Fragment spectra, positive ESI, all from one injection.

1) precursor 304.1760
> 40 %: 127.075 [C7H11O2+ loss of C7H15NO4], 185.117 [C10H17O3+ loss of C4H9NO3], 169.086 [C9H13O3+ loss of C5H13NO3], 103.039 [C4H7O3+], 139.112 [C9H15O+ loss of C5H11NO5], 101.060 [C5H9O2+], 269.138 [C14H21O5+ loss of H2O + NH3] | 10–40 %: 167.107 [C10H15O2+ loss of C4H11NO4], 165.091 [C10H13O2+ loss of C4H13NO4], 121.101 [C9H13+ loss of C5H13NO6], 287.149 [C14H23O6+ loss of NH3], 111.044 [C6H7O2+ loss of C8H19NO4], 109.065 [C7H9O+ loss of C7H17NO5], 125.060 [C7H9O2+ loss of C7H17NO4], 251.128 [C14H19O4+ loss of 2 H2O + NH3], 183.101 [C10H15O3+ loss of C4H11NO3], 157.122 [C9H17O2+ loss of C5H9NO4], 123.081 [C8H11O+ loss of C6H15NO5], 304.176 [C14H26NO6+ (precursor)], 205.122 [C13H17O2+ loss of CH9NO4], 223.133 [C13H19O3+ loss of CH7NO3], 123.117 [C9H15+ loss of C5H11NO6], 97.102 [C7H13+] | ≤ 10 %: 187.111 [C13H15O+ loss of CH11NO5], 85.029 [C4H5O2+], 233.118 [C14H17O3+ loss of H9NO3], 181.122 [C11H17O2+ loss of C3H9NO4], 241.143 [C13H21O4+ loss of CH5NO2], 141.091 [C8H13O2+ loss of C6H13NO4], 97.065 [C6H9O+], 59.049 [C3H7O+], 81.070 [C6H9+], 163.112 [C11H15O+ loss of C3H11NO5], 141.055 [C7H9O3+ loss of C7H17NO3], 269.103, 287.113
Annotation?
Likely formula C14H22O6 ([M+NH4]+, ion C14H26NO6+). RT 3.4 min.

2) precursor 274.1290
> 40 %: 101.060 [C5H9O2+ loss of C7H11NO4], 239.092 [C12H15O5+ loss of H2O + NH3] | 10–40 %: 111.044 [C6H7O2+ loss of C6H13NO4], 153.055 [C8H9O3+ loss of C4H11NO3], 74.096, 274.129 [C12H20NO6+ (precursor)], 221.081 [C12H13O4+ loss of 2 H2O + NH3], 203.070 [C12H11O3+ loss of H9NO3], 151.075 [C9H11O2+ loss of C3H9NO4] | ≤ 10 %: 199.096 [C10H15O4+ loss of C2H5NO2], 181.086 [C10H13O3+ loss of C2H7NO3], 211.096 [C11H15O4+ loss of CH5NO2], 257.102 [C12H17O6+ loss of NH3], 193.086 [C11H13O3+ loss of CH7NO3], 169.086 [C9H13O3+ loss of C3H7NO3], 113.060 [C6H9O2+ loss of C6H11NO4], 109.065 [C7H9O+ loss of C5H11NO5], 165.091, 99.044, 127.039, 155.107, 179.071, 179.107, 59.049, 123.080, 239.126, 139.075, 221.116, 257.139, 97.065, 161.096, 146.074, 175.076, 95.086, 137.096, 135.080
Identity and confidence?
The ion is C12H20NO6+. RT 3.4 min.

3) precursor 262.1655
> 40 %: 169.086 [C9H13O3+ loss of C3H11NO2], 101.060 [C5H9O2+ loss of C7H15NO3], 125.060 [C7H9O2+ loss of C5H15NO3], 171.065 | 10–40 %: 111.044 [C6H7O2+ loss of C6H17NO3], 227.092, 227.128 [C12H19O4+ loss of H2O + NH3], 185.081 [C9H13O4+ loss of C3H11NO], 97.065 [C6H9O+ loss of C6H15NO4], 109.065 [C7H9O+ loss of C5H15NO4], 245.102, 209.117 [C12H17O3+ loss of 2 H2O + NH3], 167.070 [C9H11O3+ loss of C3H13NO2], 139.075 [C8H11O2+ loss of C4H13NO3], 199.096 [C10H15O4+ loss of C2H9NO], 123.081 [C8H11O+ loss of C4H13NO4], 83.049 [C5H7O+ loss of C7H17NO4], 115.076 [C6H11O2+ loss of C6H13NO3], 159.065 [C7H11O4+ loss of C5H13NO], 143.070 [C7H11O3+ loss of C5H13NO2], 153.055 | ≤ 10 %: 85.029 [C4H5O2+ loss of C8H19NO3], 181.086 [C10H13O3+ loss of C2H11NO2], 217.108 [C10H17O5+ loss of C2H7N], 209.081, 157.086 [C8H13O3+ loss of C4H11NO2], 121.101 [C9H13+ loss of C3H11NO5], 135.044 [C8H7O2+ loss of C4H17NO3], 167.107 [C10H15O2+ loss of C2H9NO3], 183.102 [C10H15O3+ loss of C2H9NO2], 153.091 [C9H13O2+ loss of C3H11NO3], 127.075 [C7H11O2+ loss of C5H13NO3], 111.081 [C7H11O+ loss of C5H13NO4], 95.086 [C7H11+ loss of C5H13NO5], 141.091 [C8H13O2+ loss of C4H11NO3], 245.138 [C12H21O5+ loss of NH3]
Which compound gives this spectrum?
Likely formula C12H20O5 ([M+NH4]+, ion C12H24NO5+). RT 3.4 min.

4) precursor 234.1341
> 40 %: 171.101 [C9H15O3+ loss of CH5NO2], 199.096 [C10H15O4+ loss of H2O + NH3], 97.065 [C6H9O+ loss of C4H11NO4], 111.081 [C7H11O+ loss of C3H9NO4], 160.087, 153.091 [C9H13O2+ loss of CH7NO3] | 10–40 %: 125.096 [C8H13O+ loss of C2H7NO4], 217.107 [C10H17O5+ loss of NH3], 111.044 [C6H7O2+ loss of C4H13NO3], 157.086 [C8H13O3+ loss of C2H7NO2], 181.086 [C10H13O3+ loss of 2 H2O + NH3], 129.091 [C7H13O2+ loss of C3H7NO3], 139.075 [C8H11O2+ loss of C2H9NO3], 206.092, 83.086 [C6H11+ loss of C4H9NO5], 143.107 [C8H15O2+ loss of C2H5NO3], 95.086 [C7H11+ loss of C3H9NO5] | ≤ 10 %: 127.075 [C7H11O2+ loss of C3H9NO3], 113.060 [C6H9O2+ loss of C4H11NO3], 141.091 [C8H13O2+ loss of C2H7NO3], 135.080 [C9H11O+ loss of CH9NO4], 163.075 [C10H11O2+ loss of H9NO3], 234.132 [C10H20NO5+ (precursor)], 107.086 [C8H11+ loss of C2H9NO5], 109.101 [C8H13+ loss of C2H7NO5], 93.070, 115.039, 69.070, 103.039, 101.060, 173.081, 55.054, 115.076, 155.070, 175.075, 121.065
Annotation?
Likely formula C10H16O5 ([M+NH4]+, ion C10H20NO5+). RT 3.4 min.

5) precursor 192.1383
> 40 %: 192.138 [C12H18NO+ (precursor)], 133.065 [C9H9O+ loss of C3H9N] | 10–40 %: 58.065 [C3H8N+ loss of C9H10O], 105.070 [C8H9+ loss of C4H9NO] | ≤ 10 %: 128.019, 174.091
What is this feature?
The ion is C12H18NO+. RT 3.4 min.
Chance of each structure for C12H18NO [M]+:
  (4-acetylphenyl)methyl-trimethylazanium, CC(=O)c1ccc(C[N+](C)(C)C)cc1: 30%
  none of these: 70%

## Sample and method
Species named by the depositors: Cyanobacteria
Mass spectrometer: Q Exactive
Preparation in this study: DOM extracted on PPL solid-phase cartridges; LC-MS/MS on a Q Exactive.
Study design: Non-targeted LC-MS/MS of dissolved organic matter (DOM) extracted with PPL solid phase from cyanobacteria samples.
Material: dissolved organic matter PPL extract
Extract: PPL solid phase extraction
Project: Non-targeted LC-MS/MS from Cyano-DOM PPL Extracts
